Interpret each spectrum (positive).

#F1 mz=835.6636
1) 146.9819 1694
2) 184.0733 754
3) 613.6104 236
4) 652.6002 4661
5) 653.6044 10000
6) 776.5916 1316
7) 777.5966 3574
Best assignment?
Lipid SM 42:2;O2 (C47H93N2O6P, [M+Na]+); chains and positions are not fixed. (p = 0.98). Elutes at 63.7 min.
Annotated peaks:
146.9819 C2H5NaO4P+
776.5916 C44H84NNaO6P+ (C3H9N lost)

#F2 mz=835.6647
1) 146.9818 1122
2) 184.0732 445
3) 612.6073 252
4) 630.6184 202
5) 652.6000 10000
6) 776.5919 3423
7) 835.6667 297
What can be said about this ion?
Lipid SM 42:2;O2 (C47H93N2O6P, [M+Na]+); chains and positions are not fixed. (p = 0.94). Elutes at 63.8 min.
Annotated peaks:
146.9818 C2H5NaO4P+
776.5919 C44H84NNaO6P+ (C3H9N lost)
835.6667 C47H93N2NaO6P+ precursor

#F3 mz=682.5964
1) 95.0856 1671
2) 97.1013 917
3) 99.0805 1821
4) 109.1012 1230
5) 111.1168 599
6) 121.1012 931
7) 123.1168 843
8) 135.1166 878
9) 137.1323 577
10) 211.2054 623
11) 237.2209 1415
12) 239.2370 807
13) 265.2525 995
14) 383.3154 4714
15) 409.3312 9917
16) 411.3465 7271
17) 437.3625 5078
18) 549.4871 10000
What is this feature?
Lipid: TG 38:1 (C41H76O6, [M+NH4]+). Elutes at 63.9 min.
Annotated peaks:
95.0856 C7H11+
97.1013 C7H13+
99.0805 C6H11O+
109.1012 C8H13+
111.1168 C8H15+
121.1012 C9H13+
123.1168 C9H15+
135.1166 C10H15+
137.1323 C10H17+
211.2054 C14H27O+
237.2209 C16H29O+
239.2370 C16H31O+
265.2525 C18H33O+
383.3154 C23H43O4+
409.3312 C25H45O4+
411.3465 C25H47O4+
437.3625 C27H49O4+
549.4871 C35H65O4+

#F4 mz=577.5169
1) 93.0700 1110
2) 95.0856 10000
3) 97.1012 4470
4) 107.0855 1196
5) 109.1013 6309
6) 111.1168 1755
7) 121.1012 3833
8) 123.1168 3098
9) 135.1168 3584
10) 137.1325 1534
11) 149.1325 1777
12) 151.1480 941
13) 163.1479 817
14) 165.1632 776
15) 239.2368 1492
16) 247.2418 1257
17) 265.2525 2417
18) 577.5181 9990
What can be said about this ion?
Composition C37H69O4+; not identified further. Likely class: Glycerolipids. (p = 1.00). Elutes at 64.2 min.
Annotated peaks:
93.0700 C7H9+
95.0856 C7H11+
97.1012 C7H13+
107.0855 C8H11+
109.1013 C8H13+
111.1168 C8H15+
121.1012 C9H13+
123.1168 C9H15+
135.1168 C10H15+
137.1325 C10H17+
149.1325 C11H17+
151.1480 C11H19+
163.1479 C12H19+
165.1632 C12H21+
239.2368 C16H31O+
247.2418 C18H31+
265.2525 C18H33O+
577.5181 C37H69O4+ precursor

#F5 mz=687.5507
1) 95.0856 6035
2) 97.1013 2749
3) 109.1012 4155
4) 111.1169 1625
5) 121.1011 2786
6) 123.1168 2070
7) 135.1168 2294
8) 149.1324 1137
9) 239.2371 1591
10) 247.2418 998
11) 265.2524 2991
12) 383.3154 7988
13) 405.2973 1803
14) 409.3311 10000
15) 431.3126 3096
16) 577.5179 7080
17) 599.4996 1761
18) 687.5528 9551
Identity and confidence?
Likely formula C41H76O6 ([M+Na]+, ion C41H76NaO6+). Likely class: Glycerolipids. (p = 0.95). Elutes at 64.2 min.
Annotated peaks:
95.0856 C7H11+
97.1013 C7H13+
109.1012 C8H13+
111.1169 C8H15+
121.1011 C9H13+
123.1168 C9H15+
135.1168 C10H15+
149.1324 C11H17+
239.2371 C16H31O+
247.2418 C18H31+
265.2524 C18H33O+
383.3154 C23H43O4+
405.2973 C23H42NaO4+
409.3311 C25H45O4+
431.3126 C25H44NaO4+
599.4996 C37H68NaO4+ (C4H8O2 lost)
687.5528 C41H76NaO6+ precursor

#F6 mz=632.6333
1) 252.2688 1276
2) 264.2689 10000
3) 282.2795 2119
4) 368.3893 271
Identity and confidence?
Cer 18:1;O2/24:0, C42H83NO3, [M+H-H2O]+; ceramide by its class-specific fragments. Elutes at 64.9 min.
Annotated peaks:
252.2688 C17H34N+
264.2689 C18H34N+
282.2795 C18H36NO+

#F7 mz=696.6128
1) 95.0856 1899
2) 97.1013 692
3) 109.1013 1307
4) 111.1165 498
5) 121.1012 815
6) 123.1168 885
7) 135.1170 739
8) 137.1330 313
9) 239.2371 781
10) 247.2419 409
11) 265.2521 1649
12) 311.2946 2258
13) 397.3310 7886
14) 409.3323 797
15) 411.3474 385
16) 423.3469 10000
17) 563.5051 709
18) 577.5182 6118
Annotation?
Lipid: TG 39:1 (C42H78O6, [M+NH4]+). Elutes at 65.0 min.
Annotated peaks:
95.0856 C7H11+
97.1013 C7H13+
109.1013 C8H13+
111.1165 C8H15+
121.1012 C9H13+
123.1168 C9H15+
135.1170 C10H15+
239.2371 C16H31O+
247.2419 C18H31+
265.2521 C18H33O+
311.2946 C20H39O2+
397.3310 C24H45O4+
409.3323 C25H45O4+
423.3469 C26H47O4+
563.5051 C36H67O4+
577.5182 C37H69O4+

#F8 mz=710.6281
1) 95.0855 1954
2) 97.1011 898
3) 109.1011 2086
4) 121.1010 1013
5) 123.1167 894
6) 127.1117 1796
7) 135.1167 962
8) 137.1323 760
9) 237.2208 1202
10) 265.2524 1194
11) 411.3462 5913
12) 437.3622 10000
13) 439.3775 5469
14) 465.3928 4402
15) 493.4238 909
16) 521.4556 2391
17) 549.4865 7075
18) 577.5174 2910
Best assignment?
Lipid: TG 40:1 (C43H80O6, [M+NH4]+). Elutes at 65.5 min.
Annotated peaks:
95.0855 C7H11+
97.1011 C7H13+
109.1011 C8H13+
121.1010 C9H13+
123.1167 C9H15+
127.1117 C8H15O+
135.1167 C10H15+
137.1323 C10H17+
237.2208 C16H29O+
265.2524 C18H33O+
411.3462 C25H47O4+
437.3622 C27H49O4+
439.3775 C27H51O4+
465.3928 C29H53O4+
493.4238 C31H57O4+
521.4556 C33H61O4+
549.4865 C35H65O4+
577.5174 C37H69O4+

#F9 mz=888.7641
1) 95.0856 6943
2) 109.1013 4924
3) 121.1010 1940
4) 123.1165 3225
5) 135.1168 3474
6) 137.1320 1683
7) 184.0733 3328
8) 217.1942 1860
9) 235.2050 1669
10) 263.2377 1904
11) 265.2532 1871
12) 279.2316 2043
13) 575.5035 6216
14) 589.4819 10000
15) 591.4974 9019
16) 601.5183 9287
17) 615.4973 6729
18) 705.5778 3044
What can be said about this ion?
Precursor ion composition C55H102NO7+; no structure assigned. Elutes at 66.2 min.
Annotated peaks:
95.0856 C7H11+
109.1013 C8H13+
121.1010 C9H13+
123.1165 C9H15+
135.1168 C10H15+
137.1320 C10H17+
184.0733 C9H12O4+•
217.1942 C16H25+
235.2050 C16H27O+
263.2377 C18H31O+
265.2532 C18H33O+
279.2316 C18H31O2+
575.5035 C37H67O4+
589.4819 C37H65O5+
591.4974 C37H67O5+
601.5183 C39H69O4+
615.4973 C39H67O5+

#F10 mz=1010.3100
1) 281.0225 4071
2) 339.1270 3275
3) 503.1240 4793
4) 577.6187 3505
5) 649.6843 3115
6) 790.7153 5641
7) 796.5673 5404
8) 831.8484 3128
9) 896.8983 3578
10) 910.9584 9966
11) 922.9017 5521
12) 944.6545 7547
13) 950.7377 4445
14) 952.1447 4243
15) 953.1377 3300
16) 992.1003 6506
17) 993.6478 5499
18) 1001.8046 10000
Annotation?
No annotation. Elutes at 66.9 min.

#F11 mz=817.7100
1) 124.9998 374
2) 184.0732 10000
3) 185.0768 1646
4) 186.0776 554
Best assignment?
Fragments are those of a sphingomyelin. Mass fits SM 42:0;O2, C47H97N2O6P, as [M+H]+. Elutes at 67.1 min.
Annotated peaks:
184.0732 C5H15NO4P+

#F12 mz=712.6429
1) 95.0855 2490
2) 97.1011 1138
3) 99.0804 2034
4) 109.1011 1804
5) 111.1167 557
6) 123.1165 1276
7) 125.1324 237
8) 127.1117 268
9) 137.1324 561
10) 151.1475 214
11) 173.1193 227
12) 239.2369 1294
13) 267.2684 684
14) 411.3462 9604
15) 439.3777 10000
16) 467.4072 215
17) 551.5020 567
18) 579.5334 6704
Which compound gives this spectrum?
Level 3: TG 40:0 | C43H82O6 | [M+NH4]+. Only the total of carbons and double bonds is known. Elutes at 67.1 min.
Annotated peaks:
95.0855 C7H11+
97.1011 C7H13+
99.0804 C6H11O+
109.1011 C8H13+
111.1167 C8H15+
123.1165 C9H15+
137.1324 C10H17+
239.2369 C16H31O+
267.2684 C18H35O+
411.3462 C25H47O4+
439.3777 C27H51O4+
551.5020 C35H67O4+
579.5334 C37H71O4+

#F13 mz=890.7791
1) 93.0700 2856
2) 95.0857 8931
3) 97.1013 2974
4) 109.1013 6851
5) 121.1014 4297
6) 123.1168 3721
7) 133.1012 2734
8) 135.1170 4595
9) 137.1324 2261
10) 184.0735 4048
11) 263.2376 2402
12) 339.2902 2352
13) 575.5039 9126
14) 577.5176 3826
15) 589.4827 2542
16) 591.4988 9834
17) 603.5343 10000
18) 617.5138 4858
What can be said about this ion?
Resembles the [M+NH4]+ spectrum of TG 51:2 (m/z 862.7858); the precursor differs by +CO. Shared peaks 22, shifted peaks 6. Likely C55H100O7, observed as [M+NH4]+. Treat the relationship as a lead only. Elutes at 67.3 min.
Annotated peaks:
93.0700 C7H9+
95.0857 C7H11+
97.1013 C7H13+
109.1013 C8H13+
121.1014 C9H13+
123.1168 C9H15+
135.1170 C10H15+
137.1324 C10H17+
263.2376 C18H31O+
339.2902 C21H39O3+
575.5039 C37H67O4+
577.5176 C37H69O4+
589.4827 C37H65O5+
591.4988 C37H67O5+
603.5343 C39H71O4+
617.5138 C39H69O5+

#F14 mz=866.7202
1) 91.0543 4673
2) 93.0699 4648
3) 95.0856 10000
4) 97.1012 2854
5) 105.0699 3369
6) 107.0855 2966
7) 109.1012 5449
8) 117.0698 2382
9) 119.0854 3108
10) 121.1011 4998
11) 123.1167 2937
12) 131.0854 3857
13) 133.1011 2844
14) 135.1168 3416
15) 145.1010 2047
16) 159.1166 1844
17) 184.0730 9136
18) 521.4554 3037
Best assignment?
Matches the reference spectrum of TG 52:7: C55H92O6, ion [M+NH4]+. Class: triacylglycerol. Elutes at 67.7 min.
Annotated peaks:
91.0543 C7H7+
93.0699 C7H9+
95.0856 C7H11+
97.1012 C7H13+
105.0699 C8H9+
107.0855 C8H11+
109.1012 C8H13+
117.0698 C9H9+
119.0854 C9H11+
121.1011 C9H13+
123.1167 C9H15+
131.0854 C10H11+
133.1011 C10H13+
135.1168 C10H15+
145.1010 C11H13+
159.1166 C12H15+
184.0730 C9H12O4+•
521.4554 C33H61O4+

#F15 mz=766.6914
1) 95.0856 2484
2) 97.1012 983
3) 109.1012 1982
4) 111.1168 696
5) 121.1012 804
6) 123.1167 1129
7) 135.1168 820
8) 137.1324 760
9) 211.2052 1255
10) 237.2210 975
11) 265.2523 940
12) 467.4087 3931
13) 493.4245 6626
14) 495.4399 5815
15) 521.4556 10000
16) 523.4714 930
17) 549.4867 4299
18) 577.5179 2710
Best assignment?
Level 3: TG 44:1 | C47H88O6 | [M+NH4]+. Elutes at 68.0 min.
Annotated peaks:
95.0856 C7H11+
97.1012 C7H13+
109.1012 C8H13+
111.1168 C8H15+
121.1012 C9H13+
123.1167 C9H15+
135.1168 C10H15+
137.1324 C10H17+
211.2052 C14H27O+
237.2210 C16H29O+
265.2523 C18H33O+
467.4087 C29H55O4+
493.4245 C31H57O4+
495.4399 C31H59O4+
521.4556 C33H61O4+
523.4714 C33H63O4+
549.4867 C35H65O4+
577.5179 C37H69O4+

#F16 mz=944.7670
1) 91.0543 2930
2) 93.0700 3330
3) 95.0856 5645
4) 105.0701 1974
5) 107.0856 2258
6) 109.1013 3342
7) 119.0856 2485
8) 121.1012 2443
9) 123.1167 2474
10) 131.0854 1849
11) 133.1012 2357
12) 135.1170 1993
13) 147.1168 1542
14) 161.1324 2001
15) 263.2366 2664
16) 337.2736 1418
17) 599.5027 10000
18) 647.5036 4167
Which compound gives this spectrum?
[M+NH4]+ of TG 58:10, C61H98O6 (rule-based lipid annotation). Elutes at 68.2 min.
Annotated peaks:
91.0543 C7H7+
93.0700 C7H9+
95.0856 C7H11+
105.0701 C8H9+
107.0856 C8H11+
109.1013 C8H13+
119.0856 C9H11+
121.1012 C9H13+
123.1167 C9H15+
131.0854 C10H11+
133.1012 C10H13+
135.1170 C10H15+
147.1168 C11H15+
161.1324 C12H17+
263.2366 C18H31O+
337.2736 C21H37O3+
599.5027 C39H67O4+
647.5036 C43H67O4+

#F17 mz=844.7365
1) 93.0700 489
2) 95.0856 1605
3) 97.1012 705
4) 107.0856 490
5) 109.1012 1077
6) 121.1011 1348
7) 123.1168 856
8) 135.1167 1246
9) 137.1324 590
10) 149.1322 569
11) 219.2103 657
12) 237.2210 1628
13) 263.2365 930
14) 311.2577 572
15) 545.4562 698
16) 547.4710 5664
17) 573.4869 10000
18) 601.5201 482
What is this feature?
triacylglycerol; TG 50:4; C53H94O6; [M+NH4]+. Elutes at 68.4 min.
Annotated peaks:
93.0700 C7H9+
95.0856 C7H11+
97.1012 C7H13+
107.0856 C8H11+
109.1012 C8H13+
121.1011 C9H13+
123.1168 C9H15+
135.1167 C10H15+
137.1324 C10H17+
149.1322 C11H17+
219.2103 C16H27+
237.2210 C16H29O+
263.2365 C18H31O+
311.2577 C19H35O3+
545.4562 C35H61O4+
547.4710 C35H63O4+
573.4869 C37H65O4+
601.5201 C39H69O4+

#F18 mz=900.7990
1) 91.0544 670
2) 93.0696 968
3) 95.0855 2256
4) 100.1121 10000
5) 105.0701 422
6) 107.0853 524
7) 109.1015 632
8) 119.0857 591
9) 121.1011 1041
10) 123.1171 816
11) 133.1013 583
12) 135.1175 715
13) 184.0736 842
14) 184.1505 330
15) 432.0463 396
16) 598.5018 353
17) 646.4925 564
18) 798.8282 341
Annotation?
Composition C57H106NO6+; not identified further. Likely class: Glycerolipids. (p = 0.99). Elutes at 68.4 min.
Annotated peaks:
91.0544 C7H7+
93.0696 C7H9+
95.0855 C7H11+
105.0701 C8H9+
107.0853 C8H11+
109.1015 C8H13+
119.0857 C9H11+
121.1011 C9H13+
123.1171 C9H15+
133.1013 C10H13+
135.1175 C10H15+

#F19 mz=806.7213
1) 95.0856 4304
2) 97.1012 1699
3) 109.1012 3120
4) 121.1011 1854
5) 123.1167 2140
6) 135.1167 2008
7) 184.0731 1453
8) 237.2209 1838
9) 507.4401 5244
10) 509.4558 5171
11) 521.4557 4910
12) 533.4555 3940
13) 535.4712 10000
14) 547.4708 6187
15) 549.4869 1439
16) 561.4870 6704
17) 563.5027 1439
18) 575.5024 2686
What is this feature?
Lipid: TG 47:2 (C50H92O6, [M+NH4]+). Elutes at 68.7 min.
Annotated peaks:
95.0856 C7H11+
97.1012 C7H13+
109.1012 C8H13+
121.1011 C9H13+
123.1167 C9H15+
135.1167 C10H15+
237.2209 C16H29O+
507.4401 C32H59O4+
509.4558 C32H61O4+
521.4557 C33H61O4+
533.4555 C34H61O4+
535.4712 C34H63O4+
547.4708 C35H63O4+
549.4869 C35H65O4+
561.4870 C36H65O4+
563.5027 C36H67O4+
575.5024 C37H67O4+

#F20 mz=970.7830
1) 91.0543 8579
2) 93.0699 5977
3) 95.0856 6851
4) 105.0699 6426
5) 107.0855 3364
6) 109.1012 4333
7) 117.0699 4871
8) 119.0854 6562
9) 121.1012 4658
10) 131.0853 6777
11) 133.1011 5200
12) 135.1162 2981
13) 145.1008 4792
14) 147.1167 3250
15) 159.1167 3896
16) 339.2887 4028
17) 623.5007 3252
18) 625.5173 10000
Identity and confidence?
Level 3: TG 60:11 | C63H100O6 | [M+NH4]+. Elutes at 68.8 min.
Annotated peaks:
91.0543 C7H7+
93.0699 C7H9+
95.0856 C7H11+
105.0699 C8H9+
107.0855 C8H11+
109.1012 C8H13+
117.0699 C9H9+
119.0854 C9H11+
121.1012 C9H13+
131.0853 C10H11+
133.1011 C10H13+
135.1162 C10H15+
145.1008 C11H13+
147.1167 C11H15+
159.1167 C12H15+
339.2887 C21H39O3+
623.5007 C41H67O4+
625.5173 C41H69O4+

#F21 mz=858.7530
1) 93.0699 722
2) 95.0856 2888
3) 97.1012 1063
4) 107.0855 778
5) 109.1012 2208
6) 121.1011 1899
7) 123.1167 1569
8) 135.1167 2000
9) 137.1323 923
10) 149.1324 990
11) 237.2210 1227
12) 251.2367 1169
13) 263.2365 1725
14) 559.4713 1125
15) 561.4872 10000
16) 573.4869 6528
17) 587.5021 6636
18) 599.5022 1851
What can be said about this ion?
[M+NH4]+ of TG 51:4, C54H96O6 (rule-based lipid annotation). Elutes at 68.9 min.
Annotated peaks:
93.0699 C7H9+
95.0856 C7H11+
97.1012 C7H13+
107.0855 C8H11+
109.1012 C8H13+
121.1011 C9H13+
123.1167 C9H15+
135.1167 C10H15+
137.1323 C10H17+
149.1324 C11H17+
237.2210 C16H29O+
251.2367 C17H31O+
263.2365 C18H31O+
559.4713 C36H63O4+
561.4872 C36H65O4+
573.4869 C37H65O4+
587.5021 C38H67O4+
599.5022 C39H67O4+

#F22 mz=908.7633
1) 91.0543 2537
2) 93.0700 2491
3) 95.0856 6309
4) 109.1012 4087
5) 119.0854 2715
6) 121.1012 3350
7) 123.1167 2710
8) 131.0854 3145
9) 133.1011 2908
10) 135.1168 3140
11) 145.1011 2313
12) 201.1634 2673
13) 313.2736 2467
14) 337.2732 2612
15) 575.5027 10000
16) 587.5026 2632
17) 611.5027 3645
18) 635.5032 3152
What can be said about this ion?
Level 3: TG 55:7 | C58H98O6 | [M+NH4]+. Elutes at 68.9 min.
Annotated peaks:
91.0543 C7H7+
93.0700 C7H9+
95.0856 C7H11+
109.1012 C8H13+
119.0854 C9H11+
121.1012 C9H13+
123.1167 C9H15+
131.0854 C10H11+
133.1011 C10H13+
135.1168 C10H15+
145.1011 C11H13+
201.1634 C15H21+
313.2736 C19H37O3+
337.2732 C21H37O3+
575.5027 C37H67O4+
587.5026 C38H67O4+
611.5027 C40H67O4+
635.5032 C42H67O4+

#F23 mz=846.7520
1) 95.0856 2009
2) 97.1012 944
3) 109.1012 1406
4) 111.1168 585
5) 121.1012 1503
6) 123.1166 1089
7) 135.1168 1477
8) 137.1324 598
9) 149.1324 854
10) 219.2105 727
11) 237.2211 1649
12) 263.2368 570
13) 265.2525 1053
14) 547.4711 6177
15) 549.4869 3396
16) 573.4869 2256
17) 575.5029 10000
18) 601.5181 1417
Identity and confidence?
Lipid: TG 50:3 (C53H96O6, [M+NH4]+). Sum composition; the individual chains are not resolved. Elutes at 69.2 min.
Annotated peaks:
95.0856 C7H11+
97.1012 C7H13+
109.1012 C8H13+
111.1168 C8H15+
121.1012 C9H13+
123.1166 C9H15+
135.1168 C10H15+
137.1324 C10H17+
149.1324 C11H17+
219.2105 C16H27+
237.2211 C16H29O+
263.2368 C18H31O+
265.2525 C18H33O+
547.4711 C35H63O4+
549.4869 C35H65O4+
573.4869 C37H65O4+
575.5029 C37H67O4+
601.5181 C39H69O4+

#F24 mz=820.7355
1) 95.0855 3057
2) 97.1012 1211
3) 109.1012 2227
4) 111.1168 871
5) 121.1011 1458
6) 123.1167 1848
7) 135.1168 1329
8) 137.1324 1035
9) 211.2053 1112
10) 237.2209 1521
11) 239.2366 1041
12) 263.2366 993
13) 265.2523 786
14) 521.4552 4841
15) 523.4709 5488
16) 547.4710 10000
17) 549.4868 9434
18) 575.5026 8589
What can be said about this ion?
triacylglycerol; TG 48:2; C51H94O6; [M+NH4]+. Elutes at 69.3 min.
Annotated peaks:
95.0855 C7H11+
97.1012 C7H13+
109.1012 C8H13+
111.1168 C8H15+
121.1011 C9H13+
123.1167 C9H15+
135.1168 C10H15+
137.1324 C10H17+
211.2053 C14H27O+
237.2209 C16H29O+
239.2366 C16H31O+
263.2366 C18H31O+
265.2523 C18H33O+
521.4552 C33H61O4+
523.4709 C33H63O4+
547.4710 C35H63O4+
549.4868 C35H65O4+
575.5026 C37H67O4+

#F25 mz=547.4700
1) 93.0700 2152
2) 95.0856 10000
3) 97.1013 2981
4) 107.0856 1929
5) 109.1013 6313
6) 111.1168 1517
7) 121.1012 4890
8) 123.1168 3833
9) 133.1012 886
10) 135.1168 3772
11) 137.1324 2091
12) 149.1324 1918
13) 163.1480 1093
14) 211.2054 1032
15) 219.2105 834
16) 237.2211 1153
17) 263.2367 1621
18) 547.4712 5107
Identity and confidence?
Likely formula C35H64O5 ([M+H-H2O]+, ion C35H63O4+). Likely class: Glycerolipids. (p = 0.92). Elutes at 69.3 min.
Annotated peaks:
93.0700 C7H9+
95.0856 C7H11+
97.1013 C7H13+
107.0856 C8H11+
109.1013 C8H13+
111.1168 C8H15+
121.1012 C9H13+
123.1168 C9H15+
133.1012 C10H13+
135.1168 C10H15+
137.1324 C10H17+
149.1324 C11H17+
163.1480 C12H19+
211.2054 C14H27O+
219.2105 C16H27+
237.2211 C16H29O+
263.2367 C18H31O+
547.4712 C35H63O4+ precursor

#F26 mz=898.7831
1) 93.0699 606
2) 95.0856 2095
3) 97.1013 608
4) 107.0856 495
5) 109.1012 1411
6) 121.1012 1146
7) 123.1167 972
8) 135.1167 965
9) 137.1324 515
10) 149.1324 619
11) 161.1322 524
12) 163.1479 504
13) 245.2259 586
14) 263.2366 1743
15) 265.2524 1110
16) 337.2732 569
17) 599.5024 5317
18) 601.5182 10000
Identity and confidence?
triacylglycerol; TG 54:5; C57H100O6; [M+NH4]+. Only the total of carbons and double bonds is known. Elutes at 69.5 min.
Annotated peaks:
93.0699 C7H9+
95.0856 C7H11+
97.1013 C7H13+
107.0856 C8H11+
109.1012 C8H13+
121.1012 C9H13+
123.1167 C9H15+
135.1167 C10H15+
137.1324 C10H17+
149.1324 C11H17+
161.1322 C12H17+
163.1479 C12H19+
245.2259 C18H29+
263.2366 C18H31O+
265.2524 C18H33O+
337.2732 C21H37O3+
599.5024 C39H67O4+
601.5182 C39H69O4+

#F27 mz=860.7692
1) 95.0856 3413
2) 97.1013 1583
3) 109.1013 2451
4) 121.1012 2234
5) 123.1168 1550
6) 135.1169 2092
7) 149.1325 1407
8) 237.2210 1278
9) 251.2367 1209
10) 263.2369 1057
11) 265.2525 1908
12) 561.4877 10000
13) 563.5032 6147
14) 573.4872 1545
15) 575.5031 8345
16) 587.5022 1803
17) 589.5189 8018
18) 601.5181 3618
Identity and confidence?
Lipid: TG 51:3 (C54H98O6, [M+NH4]+). Elutes at 69.7 min.
Annotated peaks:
95.0856 C7H11+
97.1013 C7H13+
109.1013 C8H13+
121.1012 C9H13+
123.1168 C9H15+
135.1169 C10H15+
149.1325 C11H17+
237.2210 C16H29O+
251.2367 C17H31O+
263.2369 C18H31O+
265.2525 C18H33O+
561.4877 C36H65O4+
563.5032 C36H67O4+
573.4872 C37H65O4+
575.5031 C37H67O4+
587.5022 C38H67O4+
589.5189 C38H69O4+
601.5181 C39H69O4+

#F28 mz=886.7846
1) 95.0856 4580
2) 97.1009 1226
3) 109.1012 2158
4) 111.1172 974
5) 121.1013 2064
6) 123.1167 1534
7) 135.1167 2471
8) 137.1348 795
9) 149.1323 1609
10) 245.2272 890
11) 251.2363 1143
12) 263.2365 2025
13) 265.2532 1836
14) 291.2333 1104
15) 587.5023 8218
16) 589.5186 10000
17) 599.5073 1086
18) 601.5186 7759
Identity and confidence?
triacylglycerol; TG 53:4; C56H100O6; [M+NH4]+. Elutes at 69.8 min.
Annotated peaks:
95.0856 C7H11+
97.1009 C7H13+
109.1012 C8H13+
111.1172 C8H15+
121.1013 C9H13+
123.1167 C9H15+
135.1167 C10H15+
149.1323 C11H17+
245.2272 C18H29+
251.2363 C17H31O+
263.2365 C18H31O+
265.2532 C18H33O+
587.5023 C38H67O4+
589.5186 C38H69O4+
601.5186 C39H69O4+

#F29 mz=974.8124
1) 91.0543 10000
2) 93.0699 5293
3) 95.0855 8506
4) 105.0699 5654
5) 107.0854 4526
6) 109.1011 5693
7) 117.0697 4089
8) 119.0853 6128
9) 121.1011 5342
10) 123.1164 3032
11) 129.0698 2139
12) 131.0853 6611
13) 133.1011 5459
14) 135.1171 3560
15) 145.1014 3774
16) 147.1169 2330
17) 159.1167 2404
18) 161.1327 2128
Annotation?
Best ion formula, uncertain: C63H108NO6+. Elutes at 70.0 min.
Annotated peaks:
91.0543 C7H7+
93.0699 C7H9+
95.0855 C7H11+
105.0699 C8H9+
107.0854 C8H11+
109.1011 C8H13+
117.0697 C9H9+
119.0853 C9H11+
121.1011 C9H13+
123.1164 C9H15+
129.0698 C10H9+
131.0853 C10H11+
133.1011 C10H13+
135.1171 C10H15+
145.1014 C11H13+
147.1169 C11H15+
159.1167 C12H15+
161.1327 C12H17+

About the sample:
Organism: Mus musculus
Instrument: LTQ Orbitrap Velos
Time: 2 days
Material: lung
Method: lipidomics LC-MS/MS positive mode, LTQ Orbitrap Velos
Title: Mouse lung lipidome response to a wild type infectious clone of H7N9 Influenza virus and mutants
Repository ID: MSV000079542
